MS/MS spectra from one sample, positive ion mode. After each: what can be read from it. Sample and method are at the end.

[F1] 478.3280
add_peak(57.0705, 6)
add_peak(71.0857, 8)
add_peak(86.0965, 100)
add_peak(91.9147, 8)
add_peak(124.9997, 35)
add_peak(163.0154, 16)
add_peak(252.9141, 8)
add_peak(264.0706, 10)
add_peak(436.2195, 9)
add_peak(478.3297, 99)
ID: The ion is C24H49NO6P+. Retention 523 s.
Annotated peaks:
- m/z 478.3297 C24H49NO6P+ (precursor)
- m/z 163.0154 C5H8O4P+
- m/z 124.9997 C2H6O4P+
- m/z 86.0965 C5H12N+
- m/z 71.0857 C5H11+
- m/z 57.0705 C4H9+

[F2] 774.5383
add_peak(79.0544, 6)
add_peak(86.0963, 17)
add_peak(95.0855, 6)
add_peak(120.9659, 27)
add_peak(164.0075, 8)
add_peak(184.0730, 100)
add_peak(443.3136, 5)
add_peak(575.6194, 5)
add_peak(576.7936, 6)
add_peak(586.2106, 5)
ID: Precursor ion composition C45H77NO7P+; no structure assigned. Retention 524 s.
Annotated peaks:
- m/z 184.0730 C5H15NO4P+
- m/z 95.0855 C7H11+
- m/z 86.0963 C5H12N+
- m/z 79.0544 C6H7+

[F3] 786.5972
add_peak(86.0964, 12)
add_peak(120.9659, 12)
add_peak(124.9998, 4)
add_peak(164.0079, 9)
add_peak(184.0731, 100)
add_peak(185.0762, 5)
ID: Level 3: PC 36:2 | C44H84NO8P | [M+H]+. Only the total of carbons and double bonds is known. Retention 527 s.
Annotated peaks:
- m/z 184.0731 C5H15NO4P+
- m/z 124.9998 C2H6O4P+
- m/z 86.0964 C5H12N+

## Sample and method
Source: Mus musculus
Acquired on: Q Exactive
Preparation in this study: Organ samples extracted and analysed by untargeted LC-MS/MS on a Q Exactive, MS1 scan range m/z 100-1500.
Sample: sex: female; material: heart
Study: ABX 3D Mouse Plates 22-28
